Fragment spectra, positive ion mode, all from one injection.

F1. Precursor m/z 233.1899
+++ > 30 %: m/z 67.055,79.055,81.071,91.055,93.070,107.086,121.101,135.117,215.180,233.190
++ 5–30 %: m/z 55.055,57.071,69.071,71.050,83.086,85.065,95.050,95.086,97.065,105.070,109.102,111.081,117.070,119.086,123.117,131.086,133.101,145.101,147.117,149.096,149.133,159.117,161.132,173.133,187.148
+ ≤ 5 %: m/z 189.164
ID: The ion is C16H25O+. Collision energy 27.5.
Fragment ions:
  233.190 C16H25O+ (precursor)
  215.180 C16H23+ loss of H2O
  189.164 C14H21+ loss of C2H4O
  187.148 C14H19+ loss of C2H6O
  173.133 C13H17+ loss of C3H8O
  161.132 C12H17+ loss of C4H8O
  159.117 C12H15+ loss of C4H10O
  149.133 C11H17+ loss of C5H8O
  149.096 C10H13O+ loss of C6H12
  147.117 C11H15+ loss of C5H10O
  145.101 C11H13+ loss of C5H12O
  135.117 C10H15+ loss of C6H10O
  133.101 C10H13+
  131.086 C10H11+
  123.117 C9H15+
  121.101 C9H13+
  119.086 C9H11+
  117.070 C9H9+
  111.081 C7H11O+
  109.102 C8H13+
  107.086 C8H11+
  105.070 C8H9+
  97.065 C6H9O+
  95.086 C7H11+
  95.050 C6H7O+
  93.070 C7H9+
  91.055 C7H7+
  85.065 C5H9O+
  83.086 C6H11+
  81.071 C6H9+
  79.055 C6H7+
  71.050 C4H7O+
  69.071 C5H9+
  67.055 C5H7+
  57.071 C4H9+
  55.055 C4H7+

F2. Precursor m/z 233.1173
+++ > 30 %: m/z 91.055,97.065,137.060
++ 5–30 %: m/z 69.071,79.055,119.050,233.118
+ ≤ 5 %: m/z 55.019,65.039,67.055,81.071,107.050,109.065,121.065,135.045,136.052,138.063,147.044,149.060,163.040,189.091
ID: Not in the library, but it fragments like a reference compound (CCCC=CC(=O)NC(Cc1ccccc1)C(=O)O) offset by -29.0265 = -CH3N. (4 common, 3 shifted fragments) Formula C14H16O3, [M+H]+. The formula is firmer than the structure. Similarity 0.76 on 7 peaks. Collision energy 27.5.
Fragment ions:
  233.118 C14H17O3+ (precursor)
  149.060 C9H9O2+ loss of C5H8O
  137.060 C8H9O2+ loss of C6H8O
  107.050 C7H7O+
  97.065 C6H9O+
  91.055 C7H7+
  69.071 C5H9+
  67.055 C5H7+
  55.019 C3H3O+

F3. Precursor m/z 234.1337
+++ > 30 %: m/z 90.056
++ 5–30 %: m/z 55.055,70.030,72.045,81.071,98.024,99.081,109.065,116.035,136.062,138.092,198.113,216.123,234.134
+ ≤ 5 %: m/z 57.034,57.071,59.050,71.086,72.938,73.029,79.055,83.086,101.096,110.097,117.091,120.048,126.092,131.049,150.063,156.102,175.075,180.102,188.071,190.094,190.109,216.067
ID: C10H20NO5+; most likely C10H19NO5 as [M+H]+. No structure assigned. Collision energy 27.5.
Fragment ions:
  234.134 C10H20NO5+ (precursor)
  216.123 C10H18NO4+ loss of H2O
  198.113 C10H16NO3+ loss of 2 H2O
  190.109 C8H16NO4+ loss of C2H4O
  156.102 C8H14NO2+ loss of C2H6O3
  138.092 C8H12NO+ loss of C2H8O4
  116.035 C4H6NO3+
  109.065 C7H9O+
  99.081 C6H11O+
  98.024 C4H4NO2+
  90.056 C3H8NO2+
  83.086 C6H11+
  81.071 C6H9+
  79.055 C6H7+
  72.045 C3H6NO+
  71.086 C5H11+
  70.030 C3H4NO+
  55.055 C4H7+
Possible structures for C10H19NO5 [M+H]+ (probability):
  CC(O)C(C)(C)C(O)C(=O)NCCC(=O)O: 0.20
  CCC(C)(CO)C(O)C(=O)NCCC(=O)O (in silico): 0.10
  CC(C)(CCO)C(O)C(=O)NCCC(=O)O: 0.03
  not listed: 0.67

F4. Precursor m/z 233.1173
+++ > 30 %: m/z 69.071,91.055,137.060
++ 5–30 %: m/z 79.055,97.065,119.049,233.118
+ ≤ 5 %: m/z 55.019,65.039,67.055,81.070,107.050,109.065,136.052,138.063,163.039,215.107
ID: The ion is C14H17O3+. Collision energy 27.5.
Fragment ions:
  233.118 C14H17O3+ (precursor)
  137.060 C8H9O2+ loss of C6H8O
  119.049 C8H7O+
  97.065 C6H9O+
  91.055 C7H7+
  79.055 C6H7+
  69.071 C5H9+

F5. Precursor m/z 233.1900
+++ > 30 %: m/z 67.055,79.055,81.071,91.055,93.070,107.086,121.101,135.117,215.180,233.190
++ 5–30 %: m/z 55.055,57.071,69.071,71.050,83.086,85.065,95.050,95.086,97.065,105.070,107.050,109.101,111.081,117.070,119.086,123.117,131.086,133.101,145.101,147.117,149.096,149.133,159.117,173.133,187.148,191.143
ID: The ion is C16H25O+. Collision energy 27.5.
Fragment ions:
  233.190 C16H25O+ (precursor)
  215.180 C16H23+ loss of H2O
  191.143 C13H19O+ loss of C3H6
  187.148 C14H19+ loss of C2H6O
  173.133 C13H17+ loss of C3H8O
  159.117 C12H15+ loss of C4H10O
  149.133 C11H17+ loss of C5H8O
  149.096 C10H13O+ loss of C6H12
  147.117 C11H15+ loss of C5H10O
  145.101 C11H13+ loss of C5H12O
  135.117 C10H15+ loss of C6H10O
  133.101 C10H13+
  131.086 C10H11+
  123.117 C9H15+
  121.101 C9H13+
  119.086 C9H11+
  117.070 C9H9+
  111.081 C7H11O+
  109.101 C8H13+
  107.086 C8H11+
  107.050 C7H7O+
  105.070 C8H9+
  97.065 C6H9O+
  95.086 C7H11+
  95.050 C6H7O+
  93.070 C7H9+
  91.055 C7H7+
  85.065 C5H9O+
  83.086 C6H11+
  81.071 C6H9+
  79.055 C6H7+
  71.050 C4H7O+
  69.071 C5H9+
  67.055 C5H7+
  57.071 C4H9+
  55.055 C4H7+

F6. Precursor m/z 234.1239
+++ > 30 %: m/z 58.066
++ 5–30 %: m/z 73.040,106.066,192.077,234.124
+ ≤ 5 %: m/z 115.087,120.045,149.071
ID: C12H16N3O2+; most likely C12H15N3O2 as [M+H]+. No structure assigned. Collision energy 27.5.
Fragment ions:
  234.124 C12H16N3O2+ (precursor)
  192.077 C9H10N3O2+ loss of C3H6
  106.066 C7H8N+
  73.040 C2H5N2O+
  58.066 C3H8N+

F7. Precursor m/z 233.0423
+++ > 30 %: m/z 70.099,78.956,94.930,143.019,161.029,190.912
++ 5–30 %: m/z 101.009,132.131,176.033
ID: Unknown. Collision energy 27.5.

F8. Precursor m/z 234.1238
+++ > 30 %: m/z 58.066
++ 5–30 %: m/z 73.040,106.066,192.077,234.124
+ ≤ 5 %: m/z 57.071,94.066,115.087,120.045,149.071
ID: C12H16N3O2+; most likely C12H15N3O2 as [M+H]+. No structure assigned. Collision energy 27.5.
Fragment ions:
  234.124 C12H16N3O2+ (precursor)
  192.077 C9H10N3O2+ loss of C3H6
  115.087 C5H11N2O+
  106.066 C7H8N+
  73.040 C2H5N2O+
  58.066 C3H8N+

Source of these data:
Species named by the depositors: Adiantum capillus-veneris
Instrument: Q Exactive
Title: Reference metabolome of Adiantum capillus-veneris, several tissues, redundant spectra removed
